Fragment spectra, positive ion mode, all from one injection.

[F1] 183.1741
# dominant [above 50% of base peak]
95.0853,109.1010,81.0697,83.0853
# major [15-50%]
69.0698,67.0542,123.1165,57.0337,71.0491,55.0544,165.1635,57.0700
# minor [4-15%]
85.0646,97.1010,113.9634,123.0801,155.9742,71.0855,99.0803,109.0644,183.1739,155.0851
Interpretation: The ion is C12H23O+. RT = 10.2 min.
Annotated peaks: 183.1739 precursor | 165.1635 C12H21+ | 123.1165 C9H15+ | 109.1010 C8H13+ | 99.0803 C6H11O+ | 97.1010 C7H13+ | 95.0853 C7H11+ | 85.0646 C5H9O+ | 83.0853 C6H11+ | 81.0697 C6H9+ | 71.0855 C5H11+ | 71.0491 C4H7O+ | 69.0698 C5H9+ | 67.0542 C5H7+ | 57.0700 C4H9+ | 57.0337 C3H5O+ | 55.0544 C4H7+

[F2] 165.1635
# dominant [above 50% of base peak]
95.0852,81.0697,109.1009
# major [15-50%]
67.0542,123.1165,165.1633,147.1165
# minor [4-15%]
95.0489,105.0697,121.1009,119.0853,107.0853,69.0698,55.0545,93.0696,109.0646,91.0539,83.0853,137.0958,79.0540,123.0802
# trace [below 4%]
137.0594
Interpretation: The ion is C12H21+. RT = 10.2 min.
Annotated peaks: 165.1633 precursor | 123.1165 C9H15+ | 121.1009 C9H13+ | 109.1009 C8H13+ | 107.0853 C8H11+ | 95.0852 C7H11+ | 93.0696 C7H9+ | 83.0853 C6H11+ | 81.0697 C6H9+ | 79.0540 C6H7+ | 69.0698 C5H9+ | 67.0542 C5H7+ | 55.0545 C4H7+

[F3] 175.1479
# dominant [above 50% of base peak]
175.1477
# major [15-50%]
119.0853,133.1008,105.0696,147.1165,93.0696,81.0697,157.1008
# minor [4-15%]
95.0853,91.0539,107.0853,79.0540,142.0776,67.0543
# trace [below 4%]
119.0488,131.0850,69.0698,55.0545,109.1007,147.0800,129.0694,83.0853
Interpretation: The ion is C13H19+. RT = 10.3 min.
Annotated peaks: 175.1477 precursor | 147.1165 C11H15+ | 133.1008 C10H13+ | 131.0850 C10H11+ | 119.0853 C9H11+ | 109.1007 C8H13+ | 107.0853 C8H11+ | 105.0696 C8H9+ | 95.0853 C7H11+ | 93.0696 C7H9+ | 91.0539 C7H7+ | 83.0853 C6H11+ | 81.0697 C6H9+ | 79.0540 C6H7+ | 69.0698 C5H9+ | 67.0543 C5H7+ | 55.0545 C4H7+
Chance of each structure for C13H20O [M+H-H2O]+: 2,5,5-trimethyl-1,3,6,7-tetrahydronaphthalen-2-ol, CC1(O)CC=C2C(=CCCC2(C)C)C1 (12%) | CC1=CC2=CC(O)CC(C)(C)C2CC1 (in silico) (3%) | something else (85%)

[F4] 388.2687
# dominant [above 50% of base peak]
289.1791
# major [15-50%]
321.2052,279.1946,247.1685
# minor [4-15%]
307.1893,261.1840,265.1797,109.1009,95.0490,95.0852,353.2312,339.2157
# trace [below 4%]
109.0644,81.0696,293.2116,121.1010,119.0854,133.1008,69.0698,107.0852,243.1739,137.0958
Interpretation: Ion C20H38NO6+, likely [M+NH4]+ of C20H34O6; structure open. RT = 10.3 min.
Annotated peaks: 353.2312 C20H33O5+ | 339.2157 C19H31O5+ | 321.2052 C19H29O4+ | 307.1893 C18H27O4+ | 289.1791 C18H25O3+ | 279.1946 C17H27O3+ | 261.1840 C17H25O2+ | 109.1009 C8H13+ | 95.0852 C7H11+ | 95.0490 C6H7O+

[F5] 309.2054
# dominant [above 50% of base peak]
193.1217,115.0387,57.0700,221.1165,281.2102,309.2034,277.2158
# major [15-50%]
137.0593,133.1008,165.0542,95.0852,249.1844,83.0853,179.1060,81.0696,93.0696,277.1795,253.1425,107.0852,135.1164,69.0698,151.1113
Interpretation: The ion is C18H29O4+. RT = 10.3 min.
Annotated peaks: 309.2034 precursor | 281.2102 C17H29O3+ | 277.1795 C17H25O3+ | 253.1425 C14H21O4+ | 249.1844 C16H25O2+ | 221.1165 C13H17O3+ | 193.1217 C12H17O2+ | 179.1060 C11H15O2+ | 165.0542 C9H9O3+ | 151.1113 C10H15O+ | 137.0593 C8H9O2+ | 135.1164 C10H15+ | 133.1008 C10H13+ | 115.0387 C5H7O3+ | 107.0852 C8H11+ | 95.0852 C7H11+ | 93.0696 C7H9+ | 83.0853 C6H11+ | 81.0696 C6H9+ | 69.0698 C5H9+ | 57.0700 C4H9+

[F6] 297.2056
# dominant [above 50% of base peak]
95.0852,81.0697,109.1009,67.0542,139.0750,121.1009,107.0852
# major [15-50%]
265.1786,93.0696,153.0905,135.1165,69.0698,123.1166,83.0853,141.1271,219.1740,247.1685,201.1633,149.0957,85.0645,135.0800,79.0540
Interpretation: The ion is C17H29O4+. RT = 10.3 min.
Annotated peaks: 265.1786 C16H25O3+ | 247.1685 C16H23O2+ | 219.1740 C15H23O+ | 201.1633 C15H21+ | 153.0905 C9H13O2+ | 149.0957 C10H13O+ | 141.1271 C9H17O+ | 139.0750 C8H11O2+ | 135.1165 C10H15+ | 135.0800 C9H11O+ | 123.1166 C9H15+ | 121.1009 C9H13+ | 109.1009 C8H13+ | 107.0852 C8H11+ | 95.0852 C7H11+ | 93.0696 C7H9+ | 85.0645 C5H9O+ | 83.0853 C6H11+ | 81.0697 C6H9+ | 79.0540 C6H7+ | 69.0698 C5H9+ | 67.0542 C5H7+

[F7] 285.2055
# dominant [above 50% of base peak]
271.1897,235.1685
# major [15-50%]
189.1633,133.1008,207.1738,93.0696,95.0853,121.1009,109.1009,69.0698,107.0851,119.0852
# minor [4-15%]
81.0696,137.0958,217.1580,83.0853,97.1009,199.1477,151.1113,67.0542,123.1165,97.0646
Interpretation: Ion C16H29O4+, likely [M+H]+ of C16H28O4; structure open. RT = 10.3 min.
Annotated peaks: 271.1897 C15H27O4+ | 235.1685 C15H23O2+ | 217.1580 C15H21O+ | 207.1738 C14H23O+ | 199.1477 C15H19+ | 189.1633 C14H21+ | 151.1113 C10H15O+ | 137.0958 C9H13O+ | 133.1008 C10H13+ | 123.1165 C9H15+ | 121.1009 C9H13+ | 119.0852 C9H11+ | 109.1009 C8H13+ | 107.0851 C8H11+ | 97.1009 C7H13+ | 97.0646 C6H9O+ | 95.0853 C7H11+ | 93.0696 C7H9+ | 83.0853 C6H11+ | 81.0696 C6H9+ | 69.0698 C5H9+ | 67.0542 C5H7+

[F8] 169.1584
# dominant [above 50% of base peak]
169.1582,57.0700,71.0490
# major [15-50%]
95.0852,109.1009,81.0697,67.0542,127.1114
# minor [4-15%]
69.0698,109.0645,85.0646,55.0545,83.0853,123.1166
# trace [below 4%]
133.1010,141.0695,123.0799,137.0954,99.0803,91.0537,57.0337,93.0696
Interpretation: The ion is C11H21O+. Possibly formed in the source. RT = 10.3 min.
Annotated peaks: 169.1582 precursor | 127.1114 C8H15O+ | 123.1166 C9H15+ | 109.1009 C8H13+ | 95.0852 C7H11+ | 85.0646 C5H9O+ | 83.0853 C6H11+ | 81.0697 C6H9+ | 71.0490 C4H7O+ | 69.0698 C5H9+ | 67.0542 C5H7+ | 57.0700 C4H9+ | 55.0545 C4H7+

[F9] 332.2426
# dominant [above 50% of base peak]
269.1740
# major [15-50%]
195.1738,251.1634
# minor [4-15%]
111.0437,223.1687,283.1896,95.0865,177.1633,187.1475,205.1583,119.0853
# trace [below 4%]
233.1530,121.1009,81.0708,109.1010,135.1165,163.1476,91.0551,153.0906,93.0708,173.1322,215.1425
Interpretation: Ion C17H34NO5+, likely [M+NH4]+ of C17H30O5; structure open. RT = 10.3 min.
Annotated peaks: 283.1896 C16H27O4+ | 269.1740 C15H25O4+ | 251.1634 C15H23O3+ | 223.1687 C14H23O2+ | 205.1583 C14H21O+ | 195.1738 C13H23O+ | 187.1475 C14H19+ | 177.1633 C13H21+ | 119.0853 C9H11+ | 111.0437 C6H7O2+

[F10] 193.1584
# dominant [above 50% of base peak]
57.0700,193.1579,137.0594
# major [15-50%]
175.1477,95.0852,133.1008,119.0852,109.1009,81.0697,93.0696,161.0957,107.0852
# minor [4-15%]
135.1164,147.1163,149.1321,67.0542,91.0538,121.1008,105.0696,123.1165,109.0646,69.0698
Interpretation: The ion is C13H21O+. RT = 10.3 min.
Annotated peaks: 193.1579 precursor | 175.1477 C13H19+ | 149.1321 C11H17+ | 147.1163 C11H15+ | 135.1164 C10H15+ | 133.1008 C10H13+ | 123.1165 C9H15+ | 121.1008 C9H13+ | 119.0852 C9H11+ | 109.1009 C8H13+ | 109.0646 C7H9O+ | 107.0852 C8H11+ | 105.0696 C8H9+ | 95.0852 C7H11+ | 93.0696 C7H9+ | 91.0538 C7H7+ | 81.0697 C6H9+ | 69.0698 C5H9+ | 67.0542 C5H7+ | 57.0700 C4H9+

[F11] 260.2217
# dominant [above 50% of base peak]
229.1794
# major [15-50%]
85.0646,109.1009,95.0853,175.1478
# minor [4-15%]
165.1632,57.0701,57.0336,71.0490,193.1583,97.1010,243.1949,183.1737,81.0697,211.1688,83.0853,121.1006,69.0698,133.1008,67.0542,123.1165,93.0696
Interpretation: The ion is C14H30NO3+. Class: Fatty Acyls. RT = 10.3 min.
Annotated peaks: 243.1949 C14H27O3+ | 229.1794 C13H25O3+ | 211.1688 C13H23O2+ | 193.1583 C13H21O+ | 183.1737 C12H23O+ | 175.1478 C13H19+ | 165.1632 C12H21+ | 133.1008 C10H13+ | 123.1165 C9H15+ | 121.1006 C9H13+ | 109.1009 C8H13+ | 97.1010 C7H13+ | 95.0853 C7H11+ | 93.0696 C7H9+ | 85.0646 C5H9O+ | 83.0853 C6H11+ | 81.0697 C6H9+ | 71.0490 C4H7O+ | 69.0698 C5H9+ | 67.0542 C5H7+ | 57.0701 C4H9+ | 57.0336 C3H5O+

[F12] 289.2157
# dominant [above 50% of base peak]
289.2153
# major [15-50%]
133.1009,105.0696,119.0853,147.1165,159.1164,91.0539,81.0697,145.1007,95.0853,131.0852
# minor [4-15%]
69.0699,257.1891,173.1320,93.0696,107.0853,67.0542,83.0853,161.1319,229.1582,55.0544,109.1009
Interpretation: The ion is C19H29O2+. RT = 10.3 min.
Annotated peaks: 289.2153 precursor | 257.1891 C18H25O+ | 229.1582 C16H21O+ | 173.1320 C13H17+ | 161.1319 C12H17+ | 159.1164 C12H15+ | 147.1165 C11H15+ | 145.1007 C11H13+ | 133.1009 C10H13+ | 131.0852 C10H11+ | 119.0853 C9H11+ | 109.1009 C8H13+ | 107.0853 C8H11+ | 105.0696 C8H9+ | 95.0853 C7H11+ | 93.0696 C7H9+ | 91.0539 C7H7+ | 83.0853 C6H11+ | 81.0697 C6H9+ | 69.0699 C5H9+ | 67.0542 C5H7+ | 55.0544 C4H7+

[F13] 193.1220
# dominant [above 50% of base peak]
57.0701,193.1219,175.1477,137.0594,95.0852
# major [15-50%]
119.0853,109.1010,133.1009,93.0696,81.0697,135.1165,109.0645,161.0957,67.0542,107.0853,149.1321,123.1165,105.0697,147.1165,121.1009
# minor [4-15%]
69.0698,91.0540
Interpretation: The ion is C12H17O2+. RT = 10.3 min.
Annotated peaks: 193.1219 precursor | 161.0957 C11H13O+ | 149.1321 C11H17+ | 147.1165 C11H15+ | 137.0594 C8H9O2+ | 135.1165 C10H15+ | 133.1009 C10H13+ | 123.1165 C9H15+ | 121.1009 C9H13+ | 119.0853 C9H11+ | 109.1010 C8H13+ | 109.0645 C7H9O+ | 107.0853 C8H11+ | 105.0697 C8H9+ | 95.0852 C7H11+ | 93.0696 C7H9+ | 91.0540 C7H7+ | 81.0697 C6H9+ | 69.0698 C5H9+ | 67.0542 C5H7+ | 57.0701 C4H9+

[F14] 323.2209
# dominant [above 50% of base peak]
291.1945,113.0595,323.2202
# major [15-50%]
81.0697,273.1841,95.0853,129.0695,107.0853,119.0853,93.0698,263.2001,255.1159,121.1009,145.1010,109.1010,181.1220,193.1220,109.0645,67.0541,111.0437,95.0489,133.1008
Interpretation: The ion is C19H31O4+. RT = 10.3 min.
Annotated peaks: 323.2202 precursor | 291.1945 C18H27O3+ | 273.1841 C18H25O2+ | 263.2001 C17H27O2+ | 193.1220 C12H17O2+ | 181.1220 C11H17O2+ | 145.1010 C11H13+ | 133.1008 C10H13+ | 129.0695 C10H9+ | 121.1009 C9H13+ | 119.0853 C9H11+ | 113.0595 C6H9O2+ | 111.0437 C6H7O2+ | 109.1010 C8H13+ | 109.0645 C7H9O+ | 107.0853 C8H11+ | 95.0853 C7H11+ | 95.0489 C6H7O+ | 93.0698 C7H9+ | 81.0697 C6H9+ | 67.0541 C5H7+

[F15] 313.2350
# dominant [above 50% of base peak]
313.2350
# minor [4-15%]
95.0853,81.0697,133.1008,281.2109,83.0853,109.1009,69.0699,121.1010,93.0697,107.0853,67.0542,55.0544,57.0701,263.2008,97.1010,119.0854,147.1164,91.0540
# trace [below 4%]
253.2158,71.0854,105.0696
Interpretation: The ion is C18H33O4+. RT = 10.4 min.
Annotated peaks: 313.2350 precursor | 281.2109 C17H29O3+ | 263.2008 C17H27O2+ | 253.2158 C16H29O2+ | 147.1164 C11H15+ | 133.1008 C10H13+ | 121.1010 C9H13+ | 119.0854 C9H11+ | 109.1009 C8H13+ | 107.0853 C8H11+ | 105.0696 C8H9+ | 97.1010 C7H13+ | 95.0853 C7H11+ | 93.0697 C7H9+ | 91.0540 C7H7+ | 83.0853 C6H11+ | 81.0697 C6H9+ | 71.0854 C5H11+ | 69.0699 C5H9+ | 67.0542 C5H7+ | 57.0701 C4H9+ | 55.0544 C4H7+

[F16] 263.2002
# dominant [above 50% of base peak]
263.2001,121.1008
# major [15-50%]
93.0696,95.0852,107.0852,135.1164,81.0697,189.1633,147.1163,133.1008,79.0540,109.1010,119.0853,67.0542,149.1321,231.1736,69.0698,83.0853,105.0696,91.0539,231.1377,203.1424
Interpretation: The ion is C17H27O2+. Possibly an in-source product of F14. RT = 10.4 min.
Annotated peaks: 263.2001 precursor | 231.1736 C16H23O+ | 203.1424 C14H19O+ | 189.1633 C14H21+ | 149.1321 C11H17+ | 147.1163 C11H15+ | 135.1164 C10H15+ | 133.1008 C10H13+ | 121.1008 C9H13+ | 119.0853 C9H11+ | 109.1010 C8H13+ | 107.0852 C8H11+ | 105.0696 C8H9+ | 95.0852 C7H11+ | 93.0696 C7H9+ | 91.0539 C7H7+ | 83.0853 C6H11+ | 81.0697 C6H9+ | 79.0540 C6H7+ | 69.0698 C5H9+ | 67.0542 C5H7+

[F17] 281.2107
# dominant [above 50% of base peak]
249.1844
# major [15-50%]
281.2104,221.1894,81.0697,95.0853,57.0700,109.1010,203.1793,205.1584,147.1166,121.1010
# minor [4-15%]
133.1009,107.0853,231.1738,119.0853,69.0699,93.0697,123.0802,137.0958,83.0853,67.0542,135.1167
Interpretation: The ion is C17H29O3+. RT = 10.4 min.
Annotated peaks: 281.2104 precursor | 249.1844 C16H25O2+ | 231.1738 C16H23O+ | 221.1894 C15H25O+ | 205.1584 C14H21O+ | 203.1793 C15H23+ | 147.1166 C11H15+ | 137.0958 C9H13O+ | 135.1167 C10H15+ | 133.1009 C10H13+ | 123.0802 C8H11O+ | 121.1010 C9H13+ | 119.0853 C9H11+ | 109.1010 C8H13+ | 107.0853 C8H11+ | 95.0853 C7H11+ | 93.0697 C7H9+ | 83.0853 C6H11+ | 81.0697 C6H9+ | 69.0699 C5H9+ | 67.0542 C5H7+ | 57.0700 C4H9+

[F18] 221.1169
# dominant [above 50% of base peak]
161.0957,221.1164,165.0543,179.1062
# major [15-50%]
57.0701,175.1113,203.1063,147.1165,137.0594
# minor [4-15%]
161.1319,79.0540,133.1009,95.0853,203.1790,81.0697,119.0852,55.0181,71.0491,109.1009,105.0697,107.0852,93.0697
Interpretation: The ion is C13H17O3+. RT = 10.4 min.
Annotated peaks: 221.1164 precursor | 203.1063 C13H15O2+ | 179.1062 C11H15O2+ | 175.1113 C12H15O+ | 165.0543 C9H9O3+ | 161.0957 C11H13O+ | 147.1165 C11H15+ | 137.0594 C8H9O2+ | 133.1009 C10H13+ | 119.0852 C9H11+ | 109.1009 C8H13+ | 107.0852 C8H11+ | 105.0697 C8H9+ | 95.0853 C7H11+ | 93.0697 C7H9+ | 81.0697 C6H9+ | 79.0540 C6H7+ | 71.0491 C4H7O+ | 57.0701 C4H9+ | 55.0181 C3H3O+

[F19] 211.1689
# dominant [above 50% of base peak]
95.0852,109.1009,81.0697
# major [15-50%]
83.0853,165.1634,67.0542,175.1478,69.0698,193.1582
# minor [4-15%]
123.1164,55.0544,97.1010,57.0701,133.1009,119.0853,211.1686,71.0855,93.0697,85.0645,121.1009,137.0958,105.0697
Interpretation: The ion is C13H23O2+. RT = 10.4 min.
Annotated peaks: 211.1686 precursor | 193.1582 C13H21O+ | 175.1478 C13H19+ | 165.1634 C12H21+ | 137.0958 C9H13O+ | 133.1009 C10H13+ | 123.1164 C9H15+ | 121.1009 C9H13+ | 109.1009 C8H13+ | 105.0697 C8H9+ | 97.1010 C7H13+ | 95.0852 C7H11+ | 93.0697 C7H9+ | 85.0645 C5H9O+ | 83.0853 C6H11+ | 81.0697 C6H9+ | 71.0855 C5H11+ | 69.0698 C5H9+ | 67.0542 C5H7+ | 57.0701 C4H9+ | 55.0544 C4H7+

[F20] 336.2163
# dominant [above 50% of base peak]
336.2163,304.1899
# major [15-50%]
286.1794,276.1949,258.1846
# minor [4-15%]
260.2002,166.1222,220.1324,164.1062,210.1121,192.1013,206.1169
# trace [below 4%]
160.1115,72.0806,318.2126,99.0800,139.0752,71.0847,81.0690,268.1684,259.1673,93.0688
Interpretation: The ion is C19H30NO4+. RT = 10.4 min.
Annotated peaks: 336.2163 precursor | 304.1899 C18H26NO3+ | 286.1794 C18H24NO2+ | 276.1949 C17H26NO2+ | 260.2002 C17H26NO+ | 258.1846 C17H24NO+ | 220.1324 C13H18NO2+ | 210.1121 C11H16NO3+ | 206.1169 C12H16NO2+ | 192.1013 C11H14NO2+ | 166.1222 C10H16NO+ | 164.1062 C10H14NO+
Chance of each structure for C19H29NO4 [M+H]+: CCCC(=O)C1=C(N2CCCCC2)CC(C)(C)C(C(=O)OC)C1=O (30%) | methyl 7-[5-(3-oxooct-1-enyl)-1,3-oxazol-4-yl]heptanoate, CCCCCC(=O)C=Cc1ocnc1CCCCCCC(=O)OC (24%) | something else (46%)

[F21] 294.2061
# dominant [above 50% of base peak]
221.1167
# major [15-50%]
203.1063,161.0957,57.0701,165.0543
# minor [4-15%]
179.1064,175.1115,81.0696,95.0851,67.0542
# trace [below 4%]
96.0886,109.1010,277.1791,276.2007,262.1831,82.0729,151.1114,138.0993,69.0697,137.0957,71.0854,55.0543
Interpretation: The ion is C17H28NO3+. RT = 10.4 min.
Annotated peaks: 221.1167 C13H17O3+ | 179.1064 C11H15O2+ | 175.1115 C12H15O+ | 165.0543 C9H9O3+ | 161.0957 C11H13O+ | 95.0851 C7H11+ | 81.0696 C6H9+ | 67.0542 C5H7+ | 57.0701 C4H9+

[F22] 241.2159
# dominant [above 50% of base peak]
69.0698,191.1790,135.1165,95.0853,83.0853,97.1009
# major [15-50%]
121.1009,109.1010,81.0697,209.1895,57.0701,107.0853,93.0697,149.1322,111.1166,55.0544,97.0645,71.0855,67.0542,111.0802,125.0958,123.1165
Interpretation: Ion C15H29O2+, likely [M+H]+ of C15H28O2; structure open. Class: Fatty Acyls. RT = 10.4 min.
Annotated peaks: 209.1895 C14H25O+ | 191.1790 C14H23+ | 125.0958 C8H13O+ | 123.1165 C9H15+ | 121.1009 C9H13+ | 111.1166 C8H15+ | 111.0802 C7H11O+ | 109.1010 C8H13+ | 107.0853 C8H11+ | 97.1009 C7H13+ | 97.0645 C6H9O+ | 95.0853 C7H11+ | 93.0697 C7H9+ | 83.0853 C6H11+ | 81.0697 C6H9+ | 71.0855 C5H11+ | 69.0698 C5H9+ | 67.0542 C5H7+ | 57.0701 C4H9+ | 55.0544 C4H7+

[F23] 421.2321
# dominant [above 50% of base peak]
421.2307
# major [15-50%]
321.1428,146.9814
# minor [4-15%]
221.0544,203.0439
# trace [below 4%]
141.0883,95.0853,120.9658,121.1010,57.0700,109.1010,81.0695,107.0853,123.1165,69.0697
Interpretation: Ion C18H39NaO7P+, likely [M+Na]+ of C18H39O7P; structure open. RT = 10.4 min.
Annotated peaks: 421.2307 precursor | 321.1428 C12H27NaO6P+ | 221.0544 C6H15NaO5P+ | 203.0439 C6H13NaO4P+ | 146.9814 C2H5NaO4P+ | 141.0883 C6H14NaO2+
Chance of each structure for C18H39O7P [M+Na]+: Tri(butoxyethyl)phosphate, CCCCOCCOP(=O)(OCCOCCCC)OCCOCCCC (17%) | something else (83%)

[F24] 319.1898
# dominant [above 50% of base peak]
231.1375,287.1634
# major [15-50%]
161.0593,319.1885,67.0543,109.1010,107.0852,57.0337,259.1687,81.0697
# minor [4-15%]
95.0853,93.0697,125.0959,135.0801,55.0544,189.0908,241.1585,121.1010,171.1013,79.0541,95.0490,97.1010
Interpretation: The ion is C19H27O4+. RT = 10.4 min.
Annotated peaks: 319.1885 precursor | 287.1634 C18H23O3+ | 259.1687 C17H23O2+ | 241.1585 C17H21O+ | 231.1375 C15H19O2+ | 189.0908 C12H13O2+ | 171.1013 C9H15O3+ | 161.0593 C10H9O2+ | 135.0801 C9H11O+ | 125.0959 C8H13O+ | 121.1010 C9H13+ | 109.1010 C8H13+ | 107.0852 C8H11+ | 97.1010 C7H13+ | 95.0853 C7H11+ | 95.0490 C6H7O+ | 93.0697 C7H9+ | 81.0697 C6H9+ | 79.0541 C6H7+ | 67.0543 C5H7+ | 57.0337 C3H5O+ | 55.0544 C4H7+

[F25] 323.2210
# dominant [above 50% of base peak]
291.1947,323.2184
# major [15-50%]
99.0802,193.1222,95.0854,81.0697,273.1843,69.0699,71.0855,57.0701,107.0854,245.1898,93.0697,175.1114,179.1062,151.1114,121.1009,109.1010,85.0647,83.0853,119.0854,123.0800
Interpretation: Not annotated. RT = 10.4 min

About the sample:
Source given for the study: environmental samples
Material: algae extract 45% in marine DOM
Method: laboratory 16
Extract: PPL solid-phase extraction
Title: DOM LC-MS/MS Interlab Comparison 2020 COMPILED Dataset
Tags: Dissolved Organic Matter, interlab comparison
